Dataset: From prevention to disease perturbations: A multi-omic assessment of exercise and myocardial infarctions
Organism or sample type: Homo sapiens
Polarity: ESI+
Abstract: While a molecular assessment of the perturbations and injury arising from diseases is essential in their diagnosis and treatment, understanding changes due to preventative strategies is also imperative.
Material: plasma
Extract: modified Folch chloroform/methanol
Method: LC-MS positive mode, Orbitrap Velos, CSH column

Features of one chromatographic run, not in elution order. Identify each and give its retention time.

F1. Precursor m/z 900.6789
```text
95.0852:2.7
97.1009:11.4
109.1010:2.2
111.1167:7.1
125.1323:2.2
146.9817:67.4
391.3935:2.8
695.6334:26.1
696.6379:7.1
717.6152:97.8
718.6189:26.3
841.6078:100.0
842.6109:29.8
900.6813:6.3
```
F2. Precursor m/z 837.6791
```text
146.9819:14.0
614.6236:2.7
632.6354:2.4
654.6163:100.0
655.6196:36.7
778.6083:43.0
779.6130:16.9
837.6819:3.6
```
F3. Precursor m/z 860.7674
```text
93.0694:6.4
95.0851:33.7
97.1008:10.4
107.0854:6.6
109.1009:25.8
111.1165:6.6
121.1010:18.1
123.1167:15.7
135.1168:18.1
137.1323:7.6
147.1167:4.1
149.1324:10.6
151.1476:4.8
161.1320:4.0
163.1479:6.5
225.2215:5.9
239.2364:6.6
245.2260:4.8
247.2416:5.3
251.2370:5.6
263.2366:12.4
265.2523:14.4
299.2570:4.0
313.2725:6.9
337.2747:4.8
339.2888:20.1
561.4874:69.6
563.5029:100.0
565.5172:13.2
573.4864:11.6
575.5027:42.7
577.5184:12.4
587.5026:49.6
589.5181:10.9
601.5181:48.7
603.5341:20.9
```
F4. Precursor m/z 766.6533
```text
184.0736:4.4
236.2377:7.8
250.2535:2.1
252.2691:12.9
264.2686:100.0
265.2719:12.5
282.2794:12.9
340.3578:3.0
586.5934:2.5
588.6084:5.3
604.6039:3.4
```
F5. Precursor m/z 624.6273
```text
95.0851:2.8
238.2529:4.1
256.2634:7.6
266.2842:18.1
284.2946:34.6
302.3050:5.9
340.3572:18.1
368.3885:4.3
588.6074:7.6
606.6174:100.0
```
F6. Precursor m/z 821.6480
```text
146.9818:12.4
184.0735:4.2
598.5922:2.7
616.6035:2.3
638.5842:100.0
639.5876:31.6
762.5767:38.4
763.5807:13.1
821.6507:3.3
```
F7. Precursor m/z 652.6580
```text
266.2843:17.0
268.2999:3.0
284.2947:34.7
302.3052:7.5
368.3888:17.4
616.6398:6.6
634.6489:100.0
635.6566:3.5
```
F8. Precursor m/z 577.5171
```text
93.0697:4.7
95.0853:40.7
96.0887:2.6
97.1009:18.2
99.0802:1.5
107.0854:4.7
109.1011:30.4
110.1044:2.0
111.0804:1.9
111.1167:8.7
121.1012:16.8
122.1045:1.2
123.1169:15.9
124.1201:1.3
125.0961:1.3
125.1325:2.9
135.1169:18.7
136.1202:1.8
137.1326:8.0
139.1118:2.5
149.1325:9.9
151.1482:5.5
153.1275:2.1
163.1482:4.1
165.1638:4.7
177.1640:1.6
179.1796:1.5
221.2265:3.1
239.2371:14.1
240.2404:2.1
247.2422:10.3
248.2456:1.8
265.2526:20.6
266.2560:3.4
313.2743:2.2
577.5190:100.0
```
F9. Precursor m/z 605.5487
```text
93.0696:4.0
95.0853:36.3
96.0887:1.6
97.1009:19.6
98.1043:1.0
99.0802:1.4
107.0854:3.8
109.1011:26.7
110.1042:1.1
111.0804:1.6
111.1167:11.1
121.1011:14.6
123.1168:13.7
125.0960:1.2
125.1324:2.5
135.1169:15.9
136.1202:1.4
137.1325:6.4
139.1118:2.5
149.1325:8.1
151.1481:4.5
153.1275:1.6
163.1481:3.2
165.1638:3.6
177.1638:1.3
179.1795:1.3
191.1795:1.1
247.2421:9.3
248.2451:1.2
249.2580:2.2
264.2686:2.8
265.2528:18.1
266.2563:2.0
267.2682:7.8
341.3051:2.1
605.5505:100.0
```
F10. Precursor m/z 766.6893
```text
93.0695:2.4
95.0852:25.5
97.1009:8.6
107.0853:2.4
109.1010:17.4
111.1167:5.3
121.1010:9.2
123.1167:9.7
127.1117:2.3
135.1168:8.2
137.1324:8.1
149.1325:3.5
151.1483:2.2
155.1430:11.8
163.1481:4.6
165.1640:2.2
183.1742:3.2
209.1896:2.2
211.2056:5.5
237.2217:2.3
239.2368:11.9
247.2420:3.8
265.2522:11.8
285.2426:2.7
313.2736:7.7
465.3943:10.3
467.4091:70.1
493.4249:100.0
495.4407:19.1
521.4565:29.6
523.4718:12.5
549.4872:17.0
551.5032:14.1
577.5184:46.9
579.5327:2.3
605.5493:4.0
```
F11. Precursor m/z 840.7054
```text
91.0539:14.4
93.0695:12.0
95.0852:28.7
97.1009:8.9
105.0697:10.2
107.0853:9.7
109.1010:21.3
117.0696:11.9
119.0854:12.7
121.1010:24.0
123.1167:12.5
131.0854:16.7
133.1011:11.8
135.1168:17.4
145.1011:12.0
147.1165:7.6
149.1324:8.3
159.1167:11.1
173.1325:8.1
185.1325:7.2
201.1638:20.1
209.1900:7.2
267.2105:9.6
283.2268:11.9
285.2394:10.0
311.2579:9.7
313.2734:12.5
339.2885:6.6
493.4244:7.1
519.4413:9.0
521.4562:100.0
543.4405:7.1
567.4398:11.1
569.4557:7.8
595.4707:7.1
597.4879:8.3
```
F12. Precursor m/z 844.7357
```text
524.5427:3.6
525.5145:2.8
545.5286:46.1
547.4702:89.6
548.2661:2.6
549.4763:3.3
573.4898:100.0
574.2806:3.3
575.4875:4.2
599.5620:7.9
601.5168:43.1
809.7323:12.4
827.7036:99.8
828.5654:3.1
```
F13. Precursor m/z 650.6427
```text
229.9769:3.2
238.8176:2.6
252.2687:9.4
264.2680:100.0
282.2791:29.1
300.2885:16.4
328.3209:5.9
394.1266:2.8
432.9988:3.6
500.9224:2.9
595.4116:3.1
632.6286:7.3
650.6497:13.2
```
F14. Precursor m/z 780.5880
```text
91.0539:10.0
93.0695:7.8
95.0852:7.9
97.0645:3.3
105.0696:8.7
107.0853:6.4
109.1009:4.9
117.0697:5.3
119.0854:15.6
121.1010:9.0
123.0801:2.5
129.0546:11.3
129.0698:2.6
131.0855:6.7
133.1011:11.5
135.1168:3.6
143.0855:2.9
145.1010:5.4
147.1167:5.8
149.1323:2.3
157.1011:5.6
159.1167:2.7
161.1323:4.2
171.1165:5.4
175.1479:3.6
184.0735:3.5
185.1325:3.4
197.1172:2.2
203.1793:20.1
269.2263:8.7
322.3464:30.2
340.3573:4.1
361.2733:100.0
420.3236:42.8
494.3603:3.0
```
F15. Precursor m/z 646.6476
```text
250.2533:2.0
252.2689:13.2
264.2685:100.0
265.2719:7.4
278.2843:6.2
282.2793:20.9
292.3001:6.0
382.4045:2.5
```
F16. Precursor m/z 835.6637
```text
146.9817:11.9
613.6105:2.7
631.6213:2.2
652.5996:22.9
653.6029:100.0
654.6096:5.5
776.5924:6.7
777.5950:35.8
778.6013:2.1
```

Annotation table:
F1 (900.6789): Likely formula C52H96NO7P ([M+Na]+, ion C52H96NNaO7P+). Likely class: Glycerophospholipids. Retention time: 23.75 min.
Peak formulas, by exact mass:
  m/z 900.6813 precursor
  m/z 841.6078 C49H87NaO7P+ (C3H9N lost)
  m/z 146.9817 C2H5NaO4P+
  m/z 111.1167 C8H15+
  m/z 97.1009 C7H13+
F2 (837.6791): Likely formula C47H95N2O6P ([M+Na]+, ion C47H95N2NaO6P+). Likely class: Sphingolipids. Retention time: 24.10 min.
Peak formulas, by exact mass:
  m/z 837.6819 precursor
  m/z 778.6083 C44H86NNaO6P+ (C3H9N lost)
  m/z 146.9819 C2H5NaO4P+
F3 (860.7674): triacylglycerol; TG 51:3; C54H98O6; [M+NH4]+. Retention time: 27.41 min.
Peak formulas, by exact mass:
  m/z 603.5341 C39H71O4+
  m/z 601.5181 C39H69O4+
  m/z 589.5181 C38H69O4+
  m/z 587.5026 C38H67O4+
  m/z 577.5184 C37H69O4+
  m/z 575.5027 C37H67O4+
  m/z 573.4864 C37H65O4+
  m/z 565.5172 C36H69O4+
  m/z 563.5029 C36H67O4+
  m/z 561.4874 C36H65O4+
  m/z 339.2888 C21H39O3+
  m/z 337.2747 C21H37O3+
  m/z 313.2725 C19H37O3+
  m/z 299.2570 C18H35O3+
  m/z 265.2523 C18H33O+
  m/z 263.2366 C18H31O+
  m/z 251.2370 C17H31O+
  m/z 247.2416 C18H31+
  m/z 245.2260 C18H29+
  m/z 239.2364 C16H31O+
  m/z 225.2215 C15H29O+
  m/z 163.1479 C12H19+
  m/z 161.1320 C12H17+
  m/z 151.1476 C11H19+
  m/z 149.1324 C11H17+
  m/z 147.1167 C11H15+
  m/z 137.1323 C10H17+
  m/z 135.1168 C10H15+
  m/z 123.1167 C9H15+
  m/z 121.1010 C9H13+
  m/z 111.1165 C8H15+
  m/z 109.1009 C8H13+
  m/z 107.0854 C8H11+
  m/z 97.1008 C7H13+
  m/z 95.0851 C7H11+
  m/z 93.0694 C7H9+
F4 (766.6533): Likely formula C46H89NO8 ([M+H-H2O]+, ion C46H88NO7+). Retention time: 23.35 min.
Peak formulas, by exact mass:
  m/z 588.6084 C40H78NO+
  m/z 282.2794 C18H36NO+
  m/z 264.2686 C18H34N+
  m/z 252.2691 C17H34N+
  m/z 236.2377 C16H30N+
F5 (624.6273): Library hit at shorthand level: Cer 40:0;O2 | C40H81NO3 | [M+H]+. Sum composition; the individual chains are not resolved. Belongs to ceramide. Retention time: 24.67 min.
Peak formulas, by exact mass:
  m/z 606.6174 C40H80NO2+ (H2O lost)
  m/z 588.6074 C40H78NO+ (2 H2O lost)
  m/z 368.3885 C24H50NO+
  m/z 340.3572 C22H46NO+
  m/z 302.3050 C18H40NO2+
  m/z 284.2946 C18H38NO+
  m/z 266.2842 C18H36N+
  m/z 256.2634 C16H34NO+
  m/z 238.2529 C16H32N+
  m/z 95.0851 C7H11+
F6 (821.6480): Likely formula C46H91N2O6P ([M+Na]+, ion C46H91N2NaO6P+). Likely class: Sphingolipids. Retention time: 22.44 min.
Peak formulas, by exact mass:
  m/z 821.6507 precursor
  m/z 762.5767 C43H82NNaO6P+ (C3H9N lost)
  m/z 146.9818 C2H5NaO4P+
F7 (652.6580): [M+H]+ of Cer 42:0;O2, C42H85NO3; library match, given at the level the spectrum supports. Compound class: ceramide. Retention time: 25.42 min.
Peak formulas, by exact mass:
  m/z 634.6489 C42H84NO2+ (H2O lost)
  m/z 616.6398 C42H82NO+ (2 H2O lost)
  m/z 368.3888 C24H50NO+
  m/z 302.3052 C18H40NO2+
  m/z 284.2947 C18H38NO+
  m/z 268.2999 C18H38N+
  m/z 266.2843 C18H36N+
F8 (577.5171): Ion formula C37H69O4+; adduct and structure open. Likely class: Glycerolipids. Retention time: 23.09 min.
Peak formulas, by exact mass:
  m/z 577.5190 precursor
  m/z 313.2743 C19H37O3+
  m/z 265.2526 C18H33O+
  m/z 247.2422 C18H31+
  m/z 239.2371 C16H31O+
  m/z 221.2265 C16H29+
  m/z 165.1638 C12H21+
  m/z 163.1482 C12H19+
  m/z 153.1275 C10H17O+
  m/z 151.1482 C11H19+
  m/z 149.1325 C11H17+
  m/z 139.1118 C9H15O+
  m/z 137.1326 C10H17+
  m/z 135.1169 C10H15+
  m/z 125.1325 C9H17+
  m/z 123.1169 C9H15+
  m/z 121.1012 C9H13+
  m/z 111.1167 C8H15+
  m/z 111.0804 C7H11O+
  m/z 109.1011 C8H13+
  m/z 107.0854 C8H11+
  m/z 97.1009 C7H13+
  m/z 95.0853 C7H11+
  m/z 93.0697 C7H9+
F9 (605.5487): Ion formula C39H73O4+; adduct and structure open. Likely class: Glycerolipids. Retention time: 24.11 min.
Peak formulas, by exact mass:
  m/z 605.5505 precursor
  m/z 341.3051 C21H41O3+
  m/z 267.2682 C18H35O+
  m/z 265.2528 C18H33O+
  m/z 249.2580 C18H33+
  m/z 247.2421 C18H31+
  m/z 165.1638 C12H21+
  m/z 163.1481 C12H19+
  m/z 153.1275 C10H17O+
  m/z 151.1481 C11H19+
  m/z 149.1325 C11H17+
  m/z 139.1118 C9H15O+
  m/z 137.1325 C10H17+
  m/z 135.1169 C10H15+
  m/z 125.1324 C9H17+
  m/z 123.1168 C9H15+
  m/z 121.1011 C9H13+
  m/z 111.1167 C8H15+
  m/z 111.0804 C7H11O+
  m/z 109.1011 C8H13+
  m/z 107.0854 C8H11+
  m/z 97.1009 C7H13+
  m/z 95.0853 C7H11+
  m/z 93.0696 C7H9+
F10 (766.6893): [M+NH4]+ of TG 44:1, C47H88O6 (rule-based lipid annotation). Retention time: 26.55 min.
Peak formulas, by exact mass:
  m/z 605.5493 C39H73O4+
  m/z 577.5184 C37H69O4+
  m/z 551.5032 C35H67O4+
  m/z 549.4872 C35H65O4+
  m/z 523.4718 C33H63O4+
  m/z 521.4565 C33H61O4+
  m/z 495.4407 C31H59O4+
  m/z 493.4249 C31H57O4+
  m/z 467.4091 C29H55O4+
  m/z 465.3943 C29H53O4+
  m/z 313.2736 C19H37O3+
  m/z 265.2522 C18H33O+
  m/z 239.2368 C16H31O+
  m/z 211.2056 C14H27O+
  m/z 163.1481 C12H19+
  m/z 155.1430 C10H19O+
  m/z 137.1324 C10H17+
  m/z 135.1168 C10H15+
  m/z 123.1167 C9H15+
  m/z 121.1010 C9H13+
  m/z 111.1167 C8H15+
  m/z 109.1010 C8H13+
  m/z 97.1009 C7H13+
  m/z 95.0852 C7H11+
F11 (840.7054): [M+NH4]+ of TG 50:6, C53H90O6 (rule-based lipid annotation). Retention time: 25.96 min.
Peak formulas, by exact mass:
  m/z 597.4879 C39H65O4+
  m/z 595.4707 C39H63O4+
  m/z 569.4557 C37H61O4+
  m/z 567.4398 C37H59O4+
  m/z 543.4405 C35H59O4+
  m/z 521.4562 C33H61O4+
  m/z 519.4413 C33H59O4+
  m/z 493.4244 C31H57O4+
  m/z 339.2885 C21H39O3+
  m/z 313.2734 C19H37O3+
  m/z 311.2579 C19H35O3+
  m/z 283.2268 C17H31O3+
  m/z 267.2105 C20H27+
  m/z 209.1900 C14H25O+
  m/z 201.1638 C15H21+
  m/z 185.1325 C14H17+
  m/z 173.1325 C13H17+
  m/z 159.1167 C12H15+
  m/z 149.1324 C11H17+
  m/z 147.1165 C11H15+
  m/z 145.1011 C11H13+
  m/z 135.1168 C10H15+
  m/z 133.1011 C10H13+
  m/z 131.0854 C10H11+
  m/z 123.1167 C9H15+
  m/z 121.1010 C9H13+
  m/z 119.0854 C9H11+
  m/z 117.0696 C9H9+
  m/z 109.1010 C8H13+
  m/z 107.0853 C8H11+
  m/z 105.0697 C8H9+
  m/z 97.1009 C7H13+
  m/z 95.0852 C7H11+
  m/z 93.0695 C7H9+
  m/z 91.0539 C7H7+
F12 (844.7357): triacylglycerol; TG 50:4; C53H94O6; [M+NH4]+. Retention time: 26.51 min.
Peak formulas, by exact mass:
  m/z 601.5168 C39H69O4+
  m/z 599.5620 C37H75O5+
  m/z 573.4898 C37H65O4+
  m/z 547.4702 C35H63O4+
  m/z 545.5286 C37H69O2+
F13 (650.6427): Level 3: Cer 18:1;O2/24:0 | C42H83NO3 | [M+H]+. Retention time: 25.12 min.
Peak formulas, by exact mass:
  m/z 650.6497 precursor
  m/z 328.3209 C20H42NO2+
  m/z 300.2885 C18H38NO2+
  m/z 282.2791 C18H36NO+
  m/z 264.2680 C18H34N+
  m/z 252.2687 C17H34N+
F14 (780.5880): Ion formula C45H83NO7P+; adduct and structure open. Likely class: Glycerophospholipids. Retention time: 22.86 min.
Peak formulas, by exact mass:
  m/z 420.3236 C22H47NO4P+
  m/z 361.2733 C23H37O3+
  m/z 340.3573 C22H46NO+
  m/z 322.3464 C22H44N+
  m/z 269.2263 C20H29+
  m/z 203.1793 C15H23+
  m/z 171.1165 C13H15+
  m/z 161.1323 C12H17+
  m/z 157.1011 C12H13+
  m/z 147.1167 C11H15+
  m/z 145.1010 C11H13+
  m/z 133.1011 C10H13+
  m/z 131.0855 C10H11+
  m/z 129.0546 C6H9O3+
  m/z 121.1010 C9H13+
  m/z 119.0854 C9H11+
  m/z 117.0697 C9H9+
  m/z 109.1009 C8H13+
  m/z 107.0853 C8H11+
  m/z 105.0696 C8H9+
  m/z 95.0852 C7H11+
  m/z 93.0695 C7H9+
  m/z 91.0539 C7H7+
F15 (646.6476): Level 3: Cer 18:1;O2/25:0 | C43H85NO3 | [M+H-H2O]+. Retention time: 25.52 min.
Peak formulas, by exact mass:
  m/z 292.3001 C20H38N+
  m/z 282.2793 C18H36NO+
  m/z 278.2843 C19H36N+
  m/z 264.2685 C18H34N+
  m/z 252.2689 C17H34N+
F16 (835.6637): Lipid SM 42:2;O2 (C47H93N2O6P, [M+Na]+); chains and positions are not fixed. Retention time: 22.93 min.
Peak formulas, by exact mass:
  m/z 776.5924 C44H84NNaO6P+ (C3H9N lost)
  m/z 146.9817 C2H5NaO4P+
